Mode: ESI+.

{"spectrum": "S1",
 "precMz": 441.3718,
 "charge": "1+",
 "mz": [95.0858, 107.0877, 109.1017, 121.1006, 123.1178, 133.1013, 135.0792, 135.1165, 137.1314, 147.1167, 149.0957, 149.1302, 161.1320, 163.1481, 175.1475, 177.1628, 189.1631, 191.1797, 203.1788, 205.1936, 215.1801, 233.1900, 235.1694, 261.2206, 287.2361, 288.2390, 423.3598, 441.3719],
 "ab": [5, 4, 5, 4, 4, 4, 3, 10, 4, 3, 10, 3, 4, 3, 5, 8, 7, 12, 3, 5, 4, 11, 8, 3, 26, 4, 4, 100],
 "ann": ["C7H11+", "", "C8H13+", "C9H13+", "", "C10H13+", "", "C10H15+", "C10H17+", "C11H15+", "C10H13O+", "", "C12H17+", "C12H19+", "C13H19+", "C13H21+", "C14H21+", "C14H23+", "", "", "C16H23+", "C16H25O+", "C15H23O2+", "", "C20H31O+", "", "C30H47O+ (loss of H2O)", "C30H49O2+ (precursor)"]}
Annotation: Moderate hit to 11-oxo-alpha-amyrin, CC1CCC2(C)CCC3(C)C(=CC(=O)C4C5(C)CCC(O)C(C)(C)C5CCC43C)C2C1C; C30H48O2 as [M+H]+. The formula is firmer than the structure. Retention time: 8.2 min.

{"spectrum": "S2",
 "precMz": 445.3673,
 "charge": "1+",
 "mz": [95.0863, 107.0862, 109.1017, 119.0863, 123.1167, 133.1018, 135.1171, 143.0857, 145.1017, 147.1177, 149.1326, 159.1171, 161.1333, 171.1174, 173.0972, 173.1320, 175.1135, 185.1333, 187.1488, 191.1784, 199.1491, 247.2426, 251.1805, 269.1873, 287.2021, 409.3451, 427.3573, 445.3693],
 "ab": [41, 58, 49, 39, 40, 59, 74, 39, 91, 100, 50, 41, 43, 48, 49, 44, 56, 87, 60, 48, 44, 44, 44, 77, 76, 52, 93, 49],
 "ann": ["C7H11+", "C8H11+", "C8H13+", "C9H11+", "C9H15+", "C10H13+", "C10H15+", "C11H11+", "C11H13+", "C11H15+", "C11H17+", "C12H15+", "C12H17+", "C13H15+", "", "C13H17+", "", "C14H17+", "C14H19+", "C14H23+", "", "C18H31+", "", "", "", "C29H45O+ (loss of 2 H2O)", "C29H47O2+ (loss of H2O)", "C29H49O3+ (precursor)"]}
Annotation: Composition C29H49O3+; not identified further. Retention time: 8.3 min.

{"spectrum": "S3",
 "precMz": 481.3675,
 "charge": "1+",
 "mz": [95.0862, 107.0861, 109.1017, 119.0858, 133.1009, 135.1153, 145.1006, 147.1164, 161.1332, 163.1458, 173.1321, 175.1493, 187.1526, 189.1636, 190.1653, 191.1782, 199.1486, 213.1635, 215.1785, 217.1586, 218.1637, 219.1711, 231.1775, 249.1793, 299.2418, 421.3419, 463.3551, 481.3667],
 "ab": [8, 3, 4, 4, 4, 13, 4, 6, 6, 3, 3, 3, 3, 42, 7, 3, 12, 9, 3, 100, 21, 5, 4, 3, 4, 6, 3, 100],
 "ann": ["C7H11+", "", "C8H13+", "", "C10H13+", "", "", "C11H15+", "C12H17+", "", "", "", "", "C14H21+", "", "", "C15H19+", "C16H21+", "", "C15H21O+", "", "", "", "", "", "", "", "C32H49O3+ (precursor)"]}
Annotation: Composition C32H49O3+; not identified further. Retention time: 7.9 min.

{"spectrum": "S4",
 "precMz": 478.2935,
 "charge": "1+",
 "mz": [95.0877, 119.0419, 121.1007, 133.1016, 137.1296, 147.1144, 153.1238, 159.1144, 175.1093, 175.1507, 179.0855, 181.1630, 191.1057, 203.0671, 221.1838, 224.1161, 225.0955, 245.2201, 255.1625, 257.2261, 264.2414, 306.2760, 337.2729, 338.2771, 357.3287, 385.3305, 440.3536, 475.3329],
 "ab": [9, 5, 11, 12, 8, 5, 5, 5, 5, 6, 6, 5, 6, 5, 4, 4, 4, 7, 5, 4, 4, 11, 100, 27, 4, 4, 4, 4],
 "ann": ["", "", "C9H13+", "C10H13+", "", "", "", "", "", "", "C14H11+", "", "C12H15O2+", "C5H16O6P+", "", "", "", "", "", "", "", "", "C21H37O3+", "", "", "", "", ""]}
Annotation: Lipid: LPE 18:2 (C23H44NO7P, [M+H]+). Retention time: 5.7 min.

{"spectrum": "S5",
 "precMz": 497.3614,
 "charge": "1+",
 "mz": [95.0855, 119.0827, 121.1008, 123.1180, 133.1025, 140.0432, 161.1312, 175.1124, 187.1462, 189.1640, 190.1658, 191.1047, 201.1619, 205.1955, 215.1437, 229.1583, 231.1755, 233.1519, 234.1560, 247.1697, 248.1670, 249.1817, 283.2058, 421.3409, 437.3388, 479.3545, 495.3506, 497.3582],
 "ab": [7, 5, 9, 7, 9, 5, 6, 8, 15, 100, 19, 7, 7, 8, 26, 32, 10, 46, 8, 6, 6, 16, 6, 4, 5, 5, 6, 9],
 "ann": ["C7H11+", "", "C9H13+", "", "", "", "", "C12H15O+", "", "C14H21+", "", "", "", "C15H25+", "C15H19O+", "C16H21O+", "", "", "", "C16H23O2+", "", "", "C20H27O+", "", "C30H45O2+ (loss of C2H4O2)", "", "", "C32H49O4+ (precursor)"]}
Annotation: Composition C32H49O4+; not identified further. Retention time: 7.8 min.

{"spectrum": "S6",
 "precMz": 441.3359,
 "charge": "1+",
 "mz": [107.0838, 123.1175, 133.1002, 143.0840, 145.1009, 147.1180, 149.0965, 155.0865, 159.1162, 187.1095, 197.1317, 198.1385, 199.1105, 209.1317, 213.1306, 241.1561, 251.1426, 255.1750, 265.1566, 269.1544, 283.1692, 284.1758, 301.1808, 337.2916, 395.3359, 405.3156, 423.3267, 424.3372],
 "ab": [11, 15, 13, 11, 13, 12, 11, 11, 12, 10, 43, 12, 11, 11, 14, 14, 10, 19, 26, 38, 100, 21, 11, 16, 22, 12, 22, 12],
 "ann": ["", "C9H15+", "C10H13+", "", "C11H13+", "", "C10H13O+", "", "C12H15+", "", "C15H17+", "", "", "C16H17+", "", "", "", "C18H23O+", "", "C18H21O2+", "C19H23O2+", "C19H24O2+•", "C19H25O3+", "", "", "C29H41O+ (loss of 2 H2O)", "C29H43O2+ (loss of H2O)", ""]}
Annotation: Composition C29H45O3+; not identified further. Retention time: 4.7 min.

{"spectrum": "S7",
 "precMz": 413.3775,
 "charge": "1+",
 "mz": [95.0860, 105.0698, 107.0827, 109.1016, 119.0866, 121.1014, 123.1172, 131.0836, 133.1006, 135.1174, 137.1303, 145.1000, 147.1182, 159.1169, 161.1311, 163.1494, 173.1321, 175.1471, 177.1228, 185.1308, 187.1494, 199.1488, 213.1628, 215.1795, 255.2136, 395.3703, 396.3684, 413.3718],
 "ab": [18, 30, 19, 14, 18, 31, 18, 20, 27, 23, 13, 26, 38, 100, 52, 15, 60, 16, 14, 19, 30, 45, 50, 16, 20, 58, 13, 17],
 "ann": ["C7H11+", "C8H9+", "", "C8H13+", "", "C9H13+", "C9H15+", "", "C10H13+", "C10H15+", "", "", "", "C12H15+", "", "", "C13H17+", "C13H19+", "", "", "", "C15H19+", "C16H21+", "C16H23+", "", "", "", ""]}
Annotation: Composition C29H49O+; not identified further. Likely class: Steroids and steroid derivatives. Retention time: 8.5 min.

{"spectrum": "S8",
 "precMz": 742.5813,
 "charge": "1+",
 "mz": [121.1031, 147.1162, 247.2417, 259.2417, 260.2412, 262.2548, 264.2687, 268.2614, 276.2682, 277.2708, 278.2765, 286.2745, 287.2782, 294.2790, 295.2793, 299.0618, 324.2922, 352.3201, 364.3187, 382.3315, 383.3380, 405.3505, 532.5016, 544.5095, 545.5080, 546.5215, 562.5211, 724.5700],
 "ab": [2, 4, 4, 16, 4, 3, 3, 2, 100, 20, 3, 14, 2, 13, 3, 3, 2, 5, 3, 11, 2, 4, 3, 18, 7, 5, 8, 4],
 "ann": ["", "", "C18H31+", "C19H31+", "", "", "", "", "C19H34N+", "", "", "C17H36NO2+", "", "C19H36NO+", "", "", "", "C22H42NO2+", "", "C23H44NO3+", "", "C30H45+", "", "C36H66NO2+", "C40H65+", "C36H68NO2+", "C36H68NO3+", "C42H78NO8+ (loss of H2O)"]}
Annotation: [M+H]+ of HexCer 36:2;O3, C42H79NO9. Retention time: 9.0 min.

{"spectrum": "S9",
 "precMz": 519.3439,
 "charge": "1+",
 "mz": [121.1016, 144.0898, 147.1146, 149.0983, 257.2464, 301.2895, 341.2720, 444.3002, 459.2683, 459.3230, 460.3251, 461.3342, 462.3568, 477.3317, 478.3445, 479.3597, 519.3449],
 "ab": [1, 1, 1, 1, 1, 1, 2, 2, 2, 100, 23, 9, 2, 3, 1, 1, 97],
 "ann": ["", "", "", "", "", "", "", "", "", "C30H44NaO2+ (loss of C2H4O2)", "", "", "", "", "", "", "C32H48NaO4+ (precursor)"]}
Annotation: Composition C32H48NaO4+; not identified further. Another ion of the same compound would help confirm this. Retention time: 8.0 min.

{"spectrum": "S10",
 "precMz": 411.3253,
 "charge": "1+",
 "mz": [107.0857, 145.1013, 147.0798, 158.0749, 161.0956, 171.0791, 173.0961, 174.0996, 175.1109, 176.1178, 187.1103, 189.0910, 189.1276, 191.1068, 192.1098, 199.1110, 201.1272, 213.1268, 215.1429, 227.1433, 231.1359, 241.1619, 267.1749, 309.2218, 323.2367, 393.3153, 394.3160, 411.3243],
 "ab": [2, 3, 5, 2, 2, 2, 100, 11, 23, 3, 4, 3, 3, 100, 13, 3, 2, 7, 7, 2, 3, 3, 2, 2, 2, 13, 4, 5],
 "ann": ["", "", "C10H11O+", "", "", "", "C12H13O+", "", "C12H15O+", "", "", "", "", "C12H15O2+", "", "", "", "C15H17O+", "C15H19O+", "", "", "", "", "", "", "C28H41O+ (loss of H2O)", "", "C28H43O2+ (precursor)"]}
Annotation: Composition C28H43O2+; not identified further. Likely class: Steroids and steroid derivatives. Retention time: 7.7 min.

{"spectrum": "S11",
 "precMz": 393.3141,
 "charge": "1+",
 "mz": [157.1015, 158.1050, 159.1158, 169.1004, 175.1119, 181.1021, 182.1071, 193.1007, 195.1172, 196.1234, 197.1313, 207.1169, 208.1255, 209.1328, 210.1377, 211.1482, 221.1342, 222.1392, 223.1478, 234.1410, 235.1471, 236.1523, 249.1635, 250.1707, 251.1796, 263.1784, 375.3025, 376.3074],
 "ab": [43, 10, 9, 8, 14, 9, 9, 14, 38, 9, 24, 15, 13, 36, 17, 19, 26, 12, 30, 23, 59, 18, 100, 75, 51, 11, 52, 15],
 "ann": ["C12H13+", "", "C12H15+", "C13H13+", "C12H15O+", "", "", "C15H13+", "C15H15+", "", "C15H17+", "C16H15+", "C16H16+•", "C16H17+", "", "C16H19+", "", "", "C17H19+", "C18H18+•", "C18H19+", "", "C19H21+", "C19H22+•", "C19H23+", "C20H23+", "C28H39+ (loss of H2O)", ""]}
Annotation: Best ion formula, uncertain: C28H41O+. Retention time: 8.0 min.

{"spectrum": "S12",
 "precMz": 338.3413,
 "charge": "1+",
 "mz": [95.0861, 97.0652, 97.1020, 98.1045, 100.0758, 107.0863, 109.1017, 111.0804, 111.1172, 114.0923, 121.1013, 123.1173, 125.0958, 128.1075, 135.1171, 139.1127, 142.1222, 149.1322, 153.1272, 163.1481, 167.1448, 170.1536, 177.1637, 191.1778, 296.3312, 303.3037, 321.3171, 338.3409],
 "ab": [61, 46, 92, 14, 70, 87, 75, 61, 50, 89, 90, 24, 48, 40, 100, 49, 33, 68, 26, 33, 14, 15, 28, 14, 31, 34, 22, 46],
 "ann": ["C7H11+", "", "C7H13+", "", "C5H10NO+", "C8H11+", "C8H13+", "", "C8H15+", "", "C9H13+", "C9H15+", "C8H13O+", "C7H14NO+", "C10H15+", "", "C8H16NO+", "C11H17+", "C10H17O+", "C12H19+", "", "C10H20NO+", "C13H21+", "", "C20H42N+ (loss of C2H2O)", "C22H39+ (loss of H2O + NH3)", "", "C22H44NO+ (precursor)"]}
Annotation: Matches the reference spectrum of FA 22:1 amide: C22H43NO, ion [M+H]+. Retention time: 8.4 min.

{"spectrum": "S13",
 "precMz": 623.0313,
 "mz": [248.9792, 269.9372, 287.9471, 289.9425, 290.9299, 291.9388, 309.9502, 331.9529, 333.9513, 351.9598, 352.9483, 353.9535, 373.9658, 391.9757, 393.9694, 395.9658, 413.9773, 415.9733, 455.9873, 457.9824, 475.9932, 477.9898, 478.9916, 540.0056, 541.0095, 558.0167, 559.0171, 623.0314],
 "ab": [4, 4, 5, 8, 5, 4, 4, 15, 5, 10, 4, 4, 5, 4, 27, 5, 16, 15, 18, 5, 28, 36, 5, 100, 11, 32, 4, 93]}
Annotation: Unassigned. Retention time: 7.1 min.

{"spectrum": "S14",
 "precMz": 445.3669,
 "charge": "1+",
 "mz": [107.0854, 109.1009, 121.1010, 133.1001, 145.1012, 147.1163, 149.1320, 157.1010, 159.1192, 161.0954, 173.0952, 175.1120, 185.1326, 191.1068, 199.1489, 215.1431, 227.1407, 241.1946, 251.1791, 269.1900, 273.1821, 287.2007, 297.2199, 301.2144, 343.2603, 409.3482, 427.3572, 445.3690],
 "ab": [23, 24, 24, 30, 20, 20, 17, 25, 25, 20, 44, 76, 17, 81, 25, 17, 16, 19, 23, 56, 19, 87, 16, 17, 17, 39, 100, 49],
 "ann": ["C8H11+", "C8H13+", "C9H13+", "C10H13+", "C11H13+", "C11H15+", "C11H17+", "C12H13+", "", "C11H13O+", "C12H13O+", "C12H15O+", "C14H17+", "C12H15O2+", "C15H19+", "C15H19O+", "", "C18H25+", "", "", "", "C19H27O2+", "", "C20H29O2+", "", "C29H45O+ (loss of 2 H2O)", "C29H47O2+ (loss of H2O)", "C29H49O3+ (precursor)"]}
Annotation: Composition C29H49O3+; not identified further. Likely class: Steroids and steroid derivatives. Retention time: 6.6 min.

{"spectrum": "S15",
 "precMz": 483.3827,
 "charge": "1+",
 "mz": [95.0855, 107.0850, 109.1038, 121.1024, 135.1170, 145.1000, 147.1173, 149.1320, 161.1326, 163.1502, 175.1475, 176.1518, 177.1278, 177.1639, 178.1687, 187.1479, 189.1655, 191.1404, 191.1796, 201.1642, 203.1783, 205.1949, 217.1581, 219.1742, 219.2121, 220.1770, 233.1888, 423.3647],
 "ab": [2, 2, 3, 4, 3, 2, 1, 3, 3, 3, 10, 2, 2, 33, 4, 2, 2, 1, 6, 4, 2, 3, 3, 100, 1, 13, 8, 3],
 "ann": ["", "", "", "", "", "", "", "", "", "", "C13H19+", "", "", "C13H21+", "", "", "", "", "C14H23+", "", "", "", "", "C15H23O+", "", "", "C16H25O+", ""]}
Annotation: Composition C32H51O3+; not identified further. Retention time: 8.6 min.

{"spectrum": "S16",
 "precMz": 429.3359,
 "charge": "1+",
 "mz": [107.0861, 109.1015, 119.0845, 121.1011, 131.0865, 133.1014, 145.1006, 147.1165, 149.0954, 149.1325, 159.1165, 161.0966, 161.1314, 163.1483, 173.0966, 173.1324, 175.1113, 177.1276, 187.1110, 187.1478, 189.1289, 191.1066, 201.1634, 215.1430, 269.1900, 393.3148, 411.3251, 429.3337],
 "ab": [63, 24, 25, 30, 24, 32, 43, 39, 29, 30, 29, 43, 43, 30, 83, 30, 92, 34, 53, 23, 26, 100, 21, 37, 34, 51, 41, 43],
 "ann": ["C8H11+", "C8H13+", "C9H11+", "C9H13+", "", "C10H13+", "C11H13+", "C11H15+", "C10H13O+", "C11H17+", "C12H15+", "C11H13O+", "C12H17+", "C12H19+", "C12H13O+", "C13H17+", "C12H15O+", "C12H17O+", "C13H15O+", "C14H19+", "", "C12H15O2+", "C15H21+", "C15H19O+", "C19H25O+", "C28H41O+ (loss of 2 H2O)", "C28H43O2+ (loss of H2O)", "C28H45O3+ (precursor)"]}
Annotation: Likely formula C28H44O3 ([M+H]+, ion C28H45O3+). Likely class: Steroids and steroid derivatives. Retention time: 8.1 min.
Possible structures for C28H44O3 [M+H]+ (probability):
- 31% Ergosterol peroxide, CC(C)C(C)C=CC(C)C1CCC2C1(C)CCC1C23C=CC2(CC(O)CCC12C)OO3
- 9% CC(C)CC=CC(C)C1CCC2C1(C)CCC1C23C=CC2(CC(C)(O)CCC12C)OO3
- 4% CC(C)C(C)C=CC(C)C1CCC2(C)C1CCC1C3(C)CCC(O)CC34C=CC12OO4
- 56% other

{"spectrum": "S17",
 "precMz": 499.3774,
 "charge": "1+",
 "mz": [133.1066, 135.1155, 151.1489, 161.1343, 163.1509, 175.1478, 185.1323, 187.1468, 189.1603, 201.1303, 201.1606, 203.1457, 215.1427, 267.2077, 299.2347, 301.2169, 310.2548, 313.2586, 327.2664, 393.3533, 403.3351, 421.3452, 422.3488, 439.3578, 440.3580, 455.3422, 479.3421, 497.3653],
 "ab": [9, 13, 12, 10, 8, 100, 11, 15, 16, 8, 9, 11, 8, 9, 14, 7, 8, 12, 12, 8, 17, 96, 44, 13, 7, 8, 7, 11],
 "ann": ["", "", "C11H19+", "", "", "C13H19+", "C14H17+", "", "", "", "", "", "C15H19O+", "", "", "C20H29O2+", "", "", "C23H35O+", "C29H45+", "C30H43+ (loss of C2H8O4)", "C30H45O+ (loss of C2H6O3)", "", "C30H47O2+ (loss of C2H4O2)", "", "", "", ""]}
Annotation: Composition C32H51O4+; not identified further. Retention time: 8.2 min.

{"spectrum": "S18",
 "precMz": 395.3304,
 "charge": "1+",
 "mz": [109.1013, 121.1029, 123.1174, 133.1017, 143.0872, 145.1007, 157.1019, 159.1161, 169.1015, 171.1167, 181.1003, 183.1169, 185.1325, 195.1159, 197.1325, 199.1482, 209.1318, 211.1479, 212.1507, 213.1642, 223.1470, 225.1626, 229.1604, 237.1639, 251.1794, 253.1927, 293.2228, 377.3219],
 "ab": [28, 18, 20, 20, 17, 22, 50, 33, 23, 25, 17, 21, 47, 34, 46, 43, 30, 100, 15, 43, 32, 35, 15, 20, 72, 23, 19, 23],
 "ann": ["C8H13+", "", "C9H15+", "C10H13+", "", "C11H13+", "C12H13+", "C12H15+", "C13H13+", "C13H15+", "C14H13+", "C14H15+", "C14H17+", "C15H15+", "C15H17+", "C15H19+", "C16H17+", "C16H19+", "", "C16H21+", "C17H19+", "C17H21+", "", "C18H21+", "C19H23+", "", "", "C28H41+ (loss of H2O)"]}
Annotation: Composition C28H43O+; not identified further. Likely class: Steroids and steroid derivatives. Retention time: 8.1 min.
Possible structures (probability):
- 17% Cerevisterol, CC(C)C(C)C=CC(C)C1CCC2C3=CC(O)C4(O)CC(O)CCC4(C)C3CCC21C as [M+H-2H2O]+
- 14% ergosta-5,7,22,24(28)-tetraen-3beta-ol, C=C(C=CC(C)C1CCC2C3=CC=C4CC(O)CCC4(C)C3CCC21C)C(C)C as [M+H]+
- 6% 2beta,3beta,12alpha-trihydroxyergosta-7,22-diene, CC(C)C(C)C=CC(C)C1CCC2C3=CCC4CC(O)C(O)CC4(C)C3CC(O)C21C as [M+H-2H2O]+
- 63% other

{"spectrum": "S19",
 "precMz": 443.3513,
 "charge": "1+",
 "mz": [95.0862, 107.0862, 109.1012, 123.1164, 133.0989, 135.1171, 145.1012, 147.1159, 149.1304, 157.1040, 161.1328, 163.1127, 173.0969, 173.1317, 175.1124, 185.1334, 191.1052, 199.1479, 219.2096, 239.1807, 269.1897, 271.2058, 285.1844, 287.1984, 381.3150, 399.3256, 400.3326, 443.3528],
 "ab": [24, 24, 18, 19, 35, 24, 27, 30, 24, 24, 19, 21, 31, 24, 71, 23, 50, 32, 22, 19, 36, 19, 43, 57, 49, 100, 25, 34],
 "ann": ["C7H11+", "C8H11+", "C8H13+", "C9H15+", "", "C10H15+", "C11H13+", "C11H15+", "", "", "C12H17+", "", "C12H13O+", "C13H17+", "C12H15O+", "", "", "C15H19+", "C16H27+", "", "C19H25O+", "C19H27O+", "C19H25O2+", "", "C27H41O+ (loss of C2H6O2)", "C27H43O2+ (loss of C2H4O)", "C27H44O2+•", "C29H47O3+ (precursor)"]}
Annotation: Composition C29H47O3+; not identified further. Likely class: Steroids and steroid derivatives. Retention time: 5.6 min.

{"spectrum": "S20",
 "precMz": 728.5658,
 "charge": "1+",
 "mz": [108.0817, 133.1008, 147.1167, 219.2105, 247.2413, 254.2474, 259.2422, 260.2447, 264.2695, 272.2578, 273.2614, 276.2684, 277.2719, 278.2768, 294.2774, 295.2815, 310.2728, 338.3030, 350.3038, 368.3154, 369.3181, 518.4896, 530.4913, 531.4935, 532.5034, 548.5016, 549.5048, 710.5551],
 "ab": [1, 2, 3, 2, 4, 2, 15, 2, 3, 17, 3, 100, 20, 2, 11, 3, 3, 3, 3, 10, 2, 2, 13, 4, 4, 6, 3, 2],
 "ann": ["", "", "", "", "", "", "C19H31+", "", "", "C16H34NO2+", "", "C19H34N+", "", "", "C19H36NO+", "", "", "", "", "C22H42NO3+", "", "", "C35H64NO2+", "", "", "C35H66NO3+", "", ""]}
Annotation: [M+H]+ of HexCer 35:2;O3, C41H77NO9. Retention time: 8.8 min.

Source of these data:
Organism: Atta texana
Acquired on: maXis
Study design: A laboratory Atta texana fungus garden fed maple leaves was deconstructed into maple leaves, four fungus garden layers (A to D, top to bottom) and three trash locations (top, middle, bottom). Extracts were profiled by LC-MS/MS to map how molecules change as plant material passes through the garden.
Material: fungus garden
Method: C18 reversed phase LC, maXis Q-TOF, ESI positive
Extract: dichloromethane-methanol (2:1)
Setting: fungus garden layer B
Dataset: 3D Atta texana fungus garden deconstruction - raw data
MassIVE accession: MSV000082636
